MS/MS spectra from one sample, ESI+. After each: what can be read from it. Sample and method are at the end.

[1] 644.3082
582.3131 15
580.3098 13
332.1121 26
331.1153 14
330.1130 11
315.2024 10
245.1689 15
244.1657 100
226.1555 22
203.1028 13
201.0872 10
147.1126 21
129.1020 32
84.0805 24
Ion formula C27H46N7O9S+; adduct and structure open. This ion alone may not settle the call. (p = 0.91). It comes off at 55 s.
Fragment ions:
- 84.0805 C5H10N+
- 129.1020 C6H13N2O+
- 147.1126 C6H15N2O2+
- 201.0872 C8H13N2O4+
- 203.1028 C8H15N2O4+
- 226.1555 C11H20N3O2+
- 244.1657 C11H22N3O3+
- 315.2024 C14H27N4O4+
- 580.3098 C26H42N7O8+ loss of CH4OS
- 582.3131 C27H44N5O9+ loss of H2N2S

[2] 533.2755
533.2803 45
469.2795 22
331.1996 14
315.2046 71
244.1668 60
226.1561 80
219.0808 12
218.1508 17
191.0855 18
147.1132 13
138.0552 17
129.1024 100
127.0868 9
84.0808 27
C22H41N6O7S+; most likely C22H40N6O7S as [M+H]+. No structure assigned. Likely class: Polypeptides. (p = 0.96). It comes off at 52 s.
Fragment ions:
- 84.0808 C5H10N+
- 127.0868 C6H11N2O+
- 129.1024 C6H13N2O+
- 138.0552 C7H8NO2+
- 147.1132 C6H15N2O2+
- 219.0808 C16H11O+
- 533.2803 precursor

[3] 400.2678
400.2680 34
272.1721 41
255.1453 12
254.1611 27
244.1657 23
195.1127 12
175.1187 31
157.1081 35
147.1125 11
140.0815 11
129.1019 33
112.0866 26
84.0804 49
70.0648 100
C17H34N7O4+; most likely C17H33N7O4 as [M+H]+. No structure assigned. Likely class: Polypeptides. (p = 1.00). It comes off at 40 s.
Fragment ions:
- 70.0648 C4H8N+
- 84.0804 C5H10N+
- 112.0866 C5H10N3+
- 129.1019 C6H13N2O+
- 140.0815 C6H10N3O+
- 147.1125 C6H15N2O2+
- 157.1081 C6H13N4O+
- 175.1187 C6H15N4O2+
- 195.1127 C10H15N2O2+
- 244.1657 C11H22N3O3+
- 254.1611 C11H20N5O2+
- 255.1453 C11H19N4O3+
- 272.1721 C11H22N5O3+
- 400.2680 precursor
Structure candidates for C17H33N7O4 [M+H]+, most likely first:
- arginylprolyllysine, NCCCCC(NC(=O)C1CCCN1C(=O)C(N)CCCN=C(N)N)C(=O)O 0.46
- something else 0.54

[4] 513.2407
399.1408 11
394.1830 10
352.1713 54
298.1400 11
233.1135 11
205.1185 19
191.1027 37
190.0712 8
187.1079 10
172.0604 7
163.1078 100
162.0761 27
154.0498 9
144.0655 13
C19H37N4O12+; most likely C19H36N4O12 as [M+H]+. No structure assigned. Likely class: Organooxygen compounds. (p = 0.98). It comes off at 44 s.
Fragment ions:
- 144.0655 C6H10NO3+
- 154.0498 C7H8NO3+
- 162.0761 C6H12NO4+
- 163.1078 C6H15N2O3+
- 172.0604 C7H10NO4+
- 187.1079 C8H15N2O3+
- 190.0712 C7H12NO5+
- 191.1027 C7H15N2O4+
- 205.1185 C8H17N2O4+
- 233.1135 C9H17N2O5+
- 298.1400 C15H22O6+•
- 352.1713 C13H26N3O8+
- 394.1830 C15H28N3O9+
- 399.1408 C17H23N2O9+

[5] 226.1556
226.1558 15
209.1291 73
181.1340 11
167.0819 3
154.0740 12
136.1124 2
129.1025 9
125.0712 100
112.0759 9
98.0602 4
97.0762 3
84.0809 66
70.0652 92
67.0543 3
Ion formula C11H20N3O2+; adduct and structure open. Likely class: Carboxylic acids and derivatives. (p = 0.99). It comes off at 54 s.
Fragment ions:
- 70.0652 C4H8N+
- 84.0809 C5H10N+
- 98.0602 C5H8NO+
- 112.0759 C6H10NO+
- 125.0712 C6H9N2O+
- 129.1025 C6H13N2O+ loss of C5H7NO
- 154.0740 C7H10N2O2+•
- 181.1340 C10H17N2O+ loss of CH3NO
- 209.1291 C11H17N2O2+ loss of NH3
- 226.1558 precursor

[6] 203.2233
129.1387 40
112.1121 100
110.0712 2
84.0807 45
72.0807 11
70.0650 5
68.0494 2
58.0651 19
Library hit: Spermine; C10H26N4; [M+H]+; C(N)CCNCCCCNCCCN. Compound class: Organonitrogen compounds. It comes off at 39 s.
Fragment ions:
- 58.0651 C3H8N+
- 70.0650 C4H8N+
- 72.0807 C4H10N+
- 84.0807 C5H10N+
- 129.1387 C7H17N2+ from *CCCCNCCCN

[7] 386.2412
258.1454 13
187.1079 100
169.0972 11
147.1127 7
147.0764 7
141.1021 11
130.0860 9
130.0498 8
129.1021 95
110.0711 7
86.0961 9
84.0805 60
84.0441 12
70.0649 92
C17H32N5O5+; most likely C17H31N5O5 as [M+H]+. No structure assigned. Likely class: Polypeptides. (p = 0.96). It comes off at 50 s.
Fragment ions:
- 70.0649 C4H8N+
- 84.0441 C4H6NO+
- 84.0805 C5H10N+
- 86.0961 C5H12N+
- 110.0711 C5H8N3+
- 129.1021 C6H13N2O+
- 130.0498 C5H8NO3+
- 130.0860 C6H12NO2+
- 141.1021 C7H13N2O+
- 147.0764 C5H11N2O3+
- 147.1127 C6H15N2O2+
- 169.0972 C8H13N2O2+
- 187.1079 C8H15N2O3+
- 258.1454 C11H20N3O4+
Structure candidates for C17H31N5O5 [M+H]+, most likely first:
- CC(NC(=O)C1CCCN1C(=O)C(C)NC(=O)C(N)CCCCN)C(=O)O (in silico) 0.14
- CC(N)C(=O)NC(CCCCN)C(=O)N1CCCC1C(=O)NC(C)C(=O)O (in silico) 0.03
- something else 0.83

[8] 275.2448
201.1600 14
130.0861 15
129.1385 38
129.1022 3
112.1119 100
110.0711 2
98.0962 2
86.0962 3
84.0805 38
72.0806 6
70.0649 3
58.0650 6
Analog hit: N1-acetylspermine | CC(=O)NCCCNCCCCNCCCN | [M+H]+ | delta +30.0106 | +CH2O. That gives C13H30N4O2 ([M+H]+). The formula is firmer than the structure. It comes off at 45 s.
Fragment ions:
- 58.0650 C3H8N+
- 70.0649 C4H8N+
- 72.0806 C4H10N+
- 84.0805 C5H10N+
- 98.0962 C6H12N+
- 112.1119 C7H14N+
- 129.1022 C6H13N2O+
- 129.1385 C7H17N2+
- 130.0861 C6H12NO2+
- 201.1600 C10H21N2O2+ loss of C3H10N2

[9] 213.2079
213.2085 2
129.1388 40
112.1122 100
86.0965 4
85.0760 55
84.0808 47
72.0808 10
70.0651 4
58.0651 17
Ion formula C11H25N4+; adduct and structure open. (p = 0.99). It comes off at 40 s.
Fragment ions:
- 58.0651 C3H8N+
- 72.0808 C4H10N+
- 84.0808 C5H10N+
- 85.0760 C4H9N2+
- 112.1122 C7H14N+
- 129.1388 C7H17N2+ loss of C4H8N2
- 213.2085 precursor

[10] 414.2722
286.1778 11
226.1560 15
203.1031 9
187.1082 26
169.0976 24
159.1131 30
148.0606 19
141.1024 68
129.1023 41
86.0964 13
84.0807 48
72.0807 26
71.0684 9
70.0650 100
C19H36N5O5+; most likely C19H35N5O5 as [M+H]+. No structure assigned. (p = 0.96). It comes off at 56 s.
Fragment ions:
- 70.0650 C4H8N+
- 72.0807 C4H10N+
- 84.0807 C5H10N+
- 86.0964 C5H12N+
- 129.1023 C6H13N2O+
- 141.1024 C7H13N2O+
- 148.0606 C5H10NO4+
- 159.1131 C7H15N2O2+
- 169.0976 C8H13N2O2+
- 187.1082 C8H15N2O3+
- 203.1031 C8H15N2O4+

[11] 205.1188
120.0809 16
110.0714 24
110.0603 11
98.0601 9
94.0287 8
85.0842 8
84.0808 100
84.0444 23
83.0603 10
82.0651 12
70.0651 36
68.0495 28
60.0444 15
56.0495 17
Ion formula C8H17N2O4+; adduct and structure open. (p = 1.00). It comes off at 38 s.
Fragment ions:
- 56.0495 C3H6N+
- 60.0444 C2H6NO+
- 68.0495 C4H6N+
- 70.0651 C4H8N+
- 82.0651 C5H8N+
- 83.0603 C4H7N2+
- 84.0444 C4H6NO+
- 84.0808 C5H10N+
- 94.0287 C5H4NO+
- 98.0601 C5H8NO+
- 110.0603 C6H8NO+ loss of C2H9NO3

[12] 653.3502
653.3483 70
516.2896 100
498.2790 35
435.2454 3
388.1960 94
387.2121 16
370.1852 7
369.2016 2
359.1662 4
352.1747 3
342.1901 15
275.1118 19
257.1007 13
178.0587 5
C29H46N10NaO6+; most likely C29H46N10O6 as [M+Na]+. No structure assigned. Likely class: Polypeptides. (p = 0.99). It comes off at 49 s.
Fragment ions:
- 370.1852 C17H25N5NaO3+
- 387.2121 C17H28N6NaO3+
- 516.2896 C23H39N7NaO5+
- 653.3483 precursor

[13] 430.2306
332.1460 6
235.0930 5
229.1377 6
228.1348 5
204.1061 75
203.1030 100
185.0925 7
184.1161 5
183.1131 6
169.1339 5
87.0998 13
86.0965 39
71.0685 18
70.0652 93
C18H32N5O7+; most likely C18H31N5O7 as [M+H]+. No structure assigned. Likely class: Polypeptides. (p = 0.96). It comes off at 56 s.
Fragment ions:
- 70.0652 C4H8N+
- 86.0965 C5H12N+
- 169.1339 C9H17N2O+
- 183.1131 C9H15N2O2+
- 185.0925 C8H13N2O3+
- 203.1030 C8H15N2O4+
- 228.1348 C10H18N3O3+
- 235.0930 C8H15N2O6+
- 332.1460 C13H22N3O7+ loss of C5H10N2
Structure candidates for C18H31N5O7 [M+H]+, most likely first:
- CCC(C)C(N)C(=O)NC(CC(N)=O)C(=O)N1CCCC1C(=O)NC(CO)C(=O)O (in silico) 0.14
- something else 0.86

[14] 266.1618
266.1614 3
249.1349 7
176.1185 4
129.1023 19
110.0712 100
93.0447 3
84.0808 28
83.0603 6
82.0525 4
Ion formula C12H20N5O2+; adduct and structure open. Likely class: Carboxylic acids and derivatives. (p = 0.95). It comes off at 44 s.
Fragment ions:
- 83.0603 C4H7N2+
- 84.0808 C5H10N+
- 110.0712 C5H8N3+
- 129.1023 C6H13N2O+
- 176.1185 C10H14N3+ loss of C2H6N2O2
- 249.1349 C12H17N4O2+ loss of NH3
- 266.1614 precursor

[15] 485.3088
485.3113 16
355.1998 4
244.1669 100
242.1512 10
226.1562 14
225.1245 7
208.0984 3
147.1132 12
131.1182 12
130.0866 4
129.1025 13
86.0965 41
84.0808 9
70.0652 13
C22H41N6O6+; most likely C22H40N6O6 as [M+H]+. No structure assigned. Likely class: Polypeptides. (p = 0.97). It comes off at 53 s.
Fragment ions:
- 70.0652 C4H8N+
- 84.0808 C5H10N+
- 86.0965 C5H12N+
- 129.1025 C6H13N2O+
- 130.0866 C6H12NO2+
- 131.1182 C6H15N2O+
- 147.1132 C6H15N2O2+
- 485.3113 precursor
Structure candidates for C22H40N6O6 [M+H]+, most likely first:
- CCC(C)C(N)C(=O)NC(CCC(N)=O)C(=O)N1CCCC1C(=O)NC(CCCCN)C(=O)O (in silico) 0.17
- CC(C)CC(N)C(=O)NC(CCC(N)=O)C(=O)N1CCCC1C(=O)NC(CCCCN)C(=O)O (in silico) 0.03
- something else 0.80

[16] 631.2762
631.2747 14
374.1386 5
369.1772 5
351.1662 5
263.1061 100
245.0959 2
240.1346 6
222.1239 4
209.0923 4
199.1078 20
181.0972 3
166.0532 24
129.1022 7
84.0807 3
C26H43N6O10S+; most likely C26H42N6O10S as [M+H]+. No structure assigned. Likely class: Polypeptides. (p = 0.92). It comes off at 54 s.
Fragment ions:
- 129.1022 C6H13N2O+
- 166.0532 C5H12NO3S+
- 199.1078 C9H15N2O3+
- 209.0923 C10H13N2O3+
- 240.1346 C11H18N3O3+
- 369.1772 C16H25N4O6+
- 631.2747 precursor
Structure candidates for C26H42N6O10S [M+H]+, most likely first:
- CS(=O)CCC(NC(=O)C1CCCN1C(=O)C(CCC(=O)O)NC(=O)C(CCCCN)NC(=O)C1CCC(=O)N1)C(=O)O (in silico) 0.23
- something else 0.77

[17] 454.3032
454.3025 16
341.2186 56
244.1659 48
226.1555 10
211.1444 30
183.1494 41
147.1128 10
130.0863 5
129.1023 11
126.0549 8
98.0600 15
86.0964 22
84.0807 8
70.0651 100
C22H40N5O5+; most likely C22H39N5O5 as [M+H]+. No structure assigned. Likely class: Polypeptides. (p = 1.00). It comes off at 53 s.
Fragment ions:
- 70.0651 C4H8N+
- 84.0807 C5H10N+
- 86.0964 C5H12N+
- 98.0600 C5H8NO+
- 126.0549 C6H8NO2+
- 129.1023 C6H13N2O+
- 130.0863 C6H12NO2+
- 147.1128 C6H15N2O2+
- 183.1494 C10H19N2O+
- 211.1444 C11H19N2O2+
- 226.1555 C11H20N3O2+
- 244.1659 C11H22N3O3+
- 341.2186 C16H29N4O4+
- 454.3025 precursor
Structure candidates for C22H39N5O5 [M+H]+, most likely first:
- CCC(C)C(N)C(=O)N1CCCC1C(=O)N1CCCC1C(=O)NC(CCCCN)C(=O)O (in silico) 0.20
- something else 0.80

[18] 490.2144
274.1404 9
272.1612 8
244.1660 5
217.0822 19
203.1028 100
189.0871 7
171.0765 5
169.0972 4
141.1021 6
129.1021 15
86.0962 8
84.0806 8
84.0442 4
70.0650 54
C19H32N5O10+; most likely C19H31N5O10 as [M+H]+. No structure assigned. Likely class: Polypeptides. (p = 0.97). It comes off at 54 s.
Fragment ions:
- 70.0650 C4H8N+
- 84.0442 C4H6NO+
- 84.0806 C5H10N+
- 86.0962 C5H12N+
- 129.1021 C6H13N2O+
- 141.1021 C7H13N2O+
- 169.0972 C8H13N2O2+
- 171.0765 C7H11N2O3+
- 189.0871 C7H13N2O4+
- 203.1028 C8H15N2O4+
- 217.0822 C8H13N2O5+
- 244.1660 C11H22N3O3+
- 272.1612 C12H22N3O4+
- 274.1404 C11H20N3O5+

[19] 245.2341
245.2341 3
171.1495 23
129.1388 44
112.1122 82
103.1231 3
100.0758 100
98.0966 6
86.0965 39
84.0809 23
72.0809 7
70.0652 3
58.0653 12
N1-acetylspermine, C12H28N4O, [M+H]+, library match (level 2). SMILES C(CCCNCCCN)NCCCNC(C)=O Stereochemistry is not determined. (Organic acids and derivatives / Carboxylic acids and derivatives). It comes off at 40 s.
Fragment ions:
- 58.0653 C3H8N+
- 72.0809 C4H10N+
- 84.0809 C5H10N+
- 100.0758 C5H10NO+ from *CCCNC(C)=O
- 112.1122 C7H14N+
- 129.1388 C7H17N2+ from *CCCCNCCCN
- 171.1495 C9H19N2O+ from *CCCCNCCCNC(C)=O
- 245.2341 precursor

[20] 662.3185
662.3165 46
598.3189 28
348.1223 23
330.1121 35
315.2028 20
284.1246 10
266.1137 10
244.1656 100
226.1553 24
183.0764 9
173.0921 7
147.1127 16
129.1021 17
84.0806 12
C27H48N7O10S+; most likely C27H47N7O10S as [M+H]+. No structure assigned. Likely class: Polypeptides. (p = 0.94). It comes off at 53 s.
Fragment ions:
- 84.0806 C5H10N+
- 129.1021 C6H13N2O+
- 147.1127 C6H15N2O2+
- 173.0921 C7H13N2O3+
- 183.0764 C8H11N2O3+
- 226.1553 C11H20N3O2+
- 244.1656 C11H22N3O3+
- 315.2028 C14H27N4O4+
- 598.3189 C26H44N7O9+ loss of CH4OS
- 662.3165 precursor
Structure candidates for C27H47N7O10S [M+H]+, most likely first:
- CC(NC(=O)C(N)CCC(=O)O)C(=O)NC(CCS(C)=O)C(=O)NC(C)C(=O)N1CCCC1C(=O)NC(CCCCN)C(=O)O (in silico) 0.17
- something else 0.83

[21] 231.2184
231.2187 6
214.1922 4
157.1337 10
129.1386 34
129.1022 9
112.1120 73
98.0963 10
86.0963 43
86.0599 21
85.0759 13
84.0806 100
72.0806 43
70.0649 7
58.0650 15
C11H27N4O+; most likely C11H26N4O as [M+H]+. No structure assigned. (p = 0.90). It comes off at 41 s.
Fragment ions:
- 58.0650 C3H8N+
- 70.0649 C4H8N+
- 72.0806 C4H10N+
- 84.0806 C5H10N+
- 85.0759 C4H9N2+
- 86.0599 C4H8NO+
- 86.0963 C5H12N+
- 98.0963 C6H12N+
- 112.1120 C7H14N+
- 129.1022 C6H13N2O+
- 129.1386 C7H17N2+
- 157.1337 C8H17N2O+ loss of C3H10N2
- 231.2187 precursor
Structure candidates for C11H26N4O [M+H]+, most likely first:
- N-[3-[4-(3-aminopropylamino)butylamino]propyl]formamide, NCCCNCCCCNCCCNC=O (in silico) 0.17
- N-[2-[4-(3-aminopropylamino)butylamino]ethyl]acetamide, CC(=O)NCCNCCCCNCCCN 0.08
- something else 0.75

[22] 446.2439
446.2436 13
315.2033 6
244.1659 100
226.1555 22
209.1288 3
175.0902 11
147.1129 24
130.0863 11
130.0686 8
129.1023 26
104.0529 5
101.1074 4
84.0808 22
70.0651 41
C19H36N5O5S+; most likely C19H35N5O5S as [M+H]+. No structure assigned. Likely class: Polypeptides. (p = 0.99). It comes off at 53 s.
Fragment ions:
- 70.0651 C4H8N+
- 84.0808 C5H10N+
- 104.0529 C4H10NS+
- 129.1023 C6H13N2O+
- 130.0686 C6H12NS+
- 130.0863 C6H12NO2+
- 147.1129 C6H15N2O2+
- 175.0902 C7H15N2OS+
- 226.1555 C11H20N3O2+
- 244.1659 C11H22N3O3+
- 315.2033 C14H27N4O4+
- 446.2436 precursor
Structure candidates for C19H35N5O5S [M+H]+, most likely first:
- CSCCC(N)C(=O)NC(C)C(=O)N1CCCC1C(=O)NC(CCCCN)C(=O)O (in silico) 0.23
- something else 0.77

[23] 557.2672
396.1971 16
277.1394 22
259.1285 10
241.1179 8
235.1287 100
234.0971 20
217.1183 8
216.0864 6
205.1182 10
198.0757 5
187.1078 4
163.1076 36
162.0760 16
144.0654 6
C21H41N4O13+; most likely C21H40N4O13 as [M+H]+. No structure assigned. Likely class: Organooxygen compounds. (p = 0.98). It comes off at 44 s.
Fragment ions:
- 144.0654 C6H10NO3+
- 162.0760 C6H12NO4+
- 163.1076 C6H15N2O3+
- 198.0757 C9H12NO4+
- 205.1182 C8H17N2O4+
- 216.0864 C9H14NO5+
- 217.1183 C9H17N2O4+
- 234.0971 C9H16NO6+
- 235.1287 C9H19N2O5+
- 241.1179 C11H17N2O4+
- 259.1285 C11H19N2O5+
- 277.1394 C11H21N2O6+
- 396.1971 C15H30N3O9+

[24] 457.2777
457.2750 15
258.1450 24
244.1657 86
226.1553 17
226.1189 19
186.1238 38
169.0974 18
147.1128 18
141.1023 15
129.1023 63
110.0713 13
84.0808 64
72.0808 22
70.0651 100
C20H37N6O6+; most likely C20H36N6O6 as [M+H]+. No structure assigned. (p = 1.00). It comes off at 53 s.
Fragment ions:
- 70.0651 C4H8N+
- 72.0808 C4H10N+
- 84.0808 C5H10N+
- 110.0713 C5H8N3+
- 129.1023 C6H13N2O+
- 141.1023 C7H13N2O+
- 147.1128 C6H15N2O2+
- 169.0974 C8H13N2O2+
- 186.1238 C8H16N3O2+
- 226.1189 C10H16N3O3+
- 226.1553 C11H20N3O2+
- 244.1657 C11H22N3O3+
- 258.1450 C11H20N3O4+
- 457.2750 precursor

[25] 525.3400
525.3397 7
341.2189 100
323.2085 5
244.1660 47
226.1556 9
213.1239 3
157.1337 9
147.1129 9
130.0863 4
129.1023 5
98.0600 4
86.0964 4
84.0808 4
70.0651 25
C25H45N6O6+; most likely C25H44N6O6 as [M+H]+. No structure assigned. Likely class: Polypeptides. (p = 0.99). It comes off at 54 s.
Fragment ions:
- 70.0651 C4H8N+
- 129.1023 C6H13N2O+
- 147.1129 C6H15N2O2+
- 157.1337 C8H17N2O+
- 226.1556 C11H20N3O2+
- 244.1660 C11H22N3O3+
- 323.2085 C16H27N4O3+
- 341.2189 C16H29N4O4+
- 525.3397 precursor
Structure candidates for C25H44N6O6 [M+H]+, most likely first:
- CCC(C)C(NC(=O)C(C)N)C(=O)N1CCCC1C(=O)N1CCCC1C(=O)NC(CCCCN)C(=O)O (in silico) 0.15
- CC(C)CC(NC(=O)C(C)N)C(=O)N1CCCC1C(=O)N1CCCC1C(=O)NC(CCCCN)C(=O)O (in silico) 0.09
- something else 0.76

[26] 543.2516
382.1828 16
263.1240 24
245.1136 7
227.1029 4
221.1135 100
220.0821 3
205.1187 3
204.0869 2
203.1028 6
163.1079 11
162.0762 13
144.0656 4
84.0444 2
C20H39N4O13+; most likely C20H38N4O13 as [M+H]+. No structure assigned. Likely class: Organooxygen compounds. (p = 0.99). It comes off at 44 s.
Fragment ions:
- 144.0656 C6H10NO3+
- 162.0762 C6H12NO4+
- 163.1079 C6H15N2O3+
- 203.1028 C8H15N2O4+
- 221.1135 C8H17N2O5+
- 227.1029 C10H15N2O4+
- 245.1136 C10H17N2O5+
- 263.1240 C10H19N2O6+
- 382.1828 C14H28N3O9+

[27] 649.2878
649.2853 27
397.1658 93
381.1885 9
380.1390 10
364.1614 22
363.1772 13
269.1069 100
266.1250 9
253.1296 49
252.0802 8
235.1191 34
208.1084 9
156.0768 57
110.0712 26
C27H41N10O7S+; most likely C27H40N10O7S as [M+H]+. No structure assigned. Likely class: Carboxylic acids and derivatives. (p = 0.99). It comes off at 51 s.
Fragment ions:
- 110.0712 C5H8N3+
- 156.0768 C6H10N3O2+
- 266.1250 C11H16N5O3+
- 649.2853 precursor
Structure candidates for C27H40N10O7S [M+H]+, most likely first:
- CSCCC(N)C(=O)NC(Cc1cnc[nH]1)C(=O)NC(CCC(N)=O)C(=O)N1CCCC1C(=O)NC(Cc1cnc[nH]1)C(=O)O (in silico) 0.20
- CSCCC(N)C(=O)NC(Cc1cnc[nH]1)C(=O)NC(CCC(N)=O)C(=O)NC(Cc1cnc[nH]1)C(=O)N1CCCC1C(=O)O (in silico) 0.03
- something else 0.77

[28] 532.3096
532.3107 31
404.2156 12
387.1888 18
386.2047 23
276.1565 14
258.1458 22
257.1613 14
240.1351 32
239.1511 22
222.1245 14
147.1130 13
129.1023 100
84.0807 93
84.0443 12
C22H42N7O8+; most likely C22H41N7O8 as [M+H]+. No structure assigned. Likely class: Polypeptides. (p = 1.00). It comes off at 42 s.
Fragment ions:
- 84.0443 C4H6NO+
- 84.0807 C5H10N+
- 129.1023 C6H13N2O+
- 147.1130 C6H15N2O2+
- 222.1245 C11H16N3O2+
- 239.1511 C11H19N4O2+
- 240.1351 C11H18N3O3+
- 257.1613 C11H21N4O3+
- 532.3107 precursor

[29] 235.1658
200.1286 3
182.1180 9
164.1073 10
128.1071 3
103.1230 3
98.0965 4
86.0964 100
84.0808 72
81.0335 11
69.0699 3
C10H23N2O4+; most likely C10H22N2O4 as [M+H]+. No structure assigned. Likely class: Organooxygen compounds. (p = 0.95). It comes off at 44 s.
Fragment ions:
- 81.0335 C5H5O+
- 84.0808 C5H10N+
- 86.0964 C5H12N+
- 98.0965 C6H12N+
- 164.1073 C10H14NO+ loss of H9NO3
- 182.1180 C10H16NO2+ loss of 2 H2O + NH3
Structure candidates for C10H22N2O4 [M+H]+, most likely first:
- 1-(5-aminopentylamino)-3,4,5-trihydroxypentan-2-one, NCCCCCNCC(=O)C(O)C(O)CO 0.39
- NCCCCCNCC1OC(O)C(O)C1O (in silico) 0.03
- something else 0.58

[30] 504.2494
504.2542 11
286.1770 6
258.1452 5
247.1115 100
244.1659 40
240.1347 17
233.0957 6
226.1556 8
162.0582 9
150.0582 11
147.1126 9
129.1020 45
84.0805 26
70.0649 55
C21H38N5O7S+; most likely C21H37N5O7S as [M+H]+. No structure assigned. Likely class: Polypeptides. (p = 0.96). It comes off at 55 s.
Fragment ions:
- 70.0649 C4H8N+
- 84.0805 C5H10N+
- 129.1020 C6H13N2O+
- 147.1126 C6H15N2O2+
- 150.0582 C5H12NO2S+
- 162.0582 C6H12NO2S+
- 226.1556 C11H20N3O2+
- 240.1347 C11H18N3O3+
- 244.1659 C11H22N3O3+
- 258.1452 C11H20N3O4+
- 286.1770 C13H24N3O4+
- 504.2542 precursor
Structure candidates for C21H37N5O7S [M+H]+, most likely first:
- CSCCC(NC(=O)C1CCCN1C(=O)C(CCC(=O)O)NC(=O)C(N)CCCCN)C(=O)O (in silico) 0.22
- something else 0.78

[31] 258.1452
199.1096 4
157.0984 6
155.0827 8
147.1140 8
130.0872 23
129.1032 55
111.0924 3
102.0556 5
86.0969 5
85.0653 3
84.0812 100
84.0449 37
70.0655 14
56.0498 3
Ion formula C11H20N3O4+; adduct and structure open. Likely class: Carboxylic acids and derivatives. (p = 1.00). It comes off at 51 s.
Fragment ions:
- 70.0655 C4H8N+
- 84.0449 C4H6NO+
- 84.0812 C5H10N+
- 86.0969 C5H12N+
- 102.0556 C4H8NO2+
- 129.1032 C6H13N2O+
- 130.0872 C6H12NO2+

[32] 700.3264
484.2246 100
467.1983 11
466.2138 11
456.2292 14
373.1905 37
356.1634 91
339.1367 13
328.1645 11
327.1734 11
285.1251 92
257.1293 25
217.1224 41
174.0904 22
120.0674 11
C37H43FN7O6+ fits the precursor and fragments; [M+H]+ of C37H42FN7O6. Structure not assigned. It comes off at 54 s.
Fragment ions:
- 217.1224 C14H17O2+
- 328.1645 C18H22N3O3+
- 373.1905 C24H25N2O2+

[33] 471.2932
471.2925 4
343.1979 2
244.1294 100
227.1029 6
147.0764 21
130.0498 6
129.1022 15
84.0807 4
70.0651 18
Ion formula C21H39N6O6+; adduct and structure open. Likely class: Carboxylic acids and derivatives. (p = 1.00). It comes off at 54 s.
Fragment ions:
- 70.0651 C4H8N+
- 84.0807 C5H10N+
- 129.1022 C6H13N2O+
- 130.0498 C5H8NO3+
- 147.0764 C5H11N2O3+
- 227.1029 C10H15N2O4+
- 244.1294 C10H18N3O4+
- 471.2925 precursor

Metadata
Sample origin: Escherichia coli
MS platform: Orbitrap ID-X
Extract: XAD resin
Method: Orbitrap ID-X LC-MS/MS
Medium: LB
Dataset: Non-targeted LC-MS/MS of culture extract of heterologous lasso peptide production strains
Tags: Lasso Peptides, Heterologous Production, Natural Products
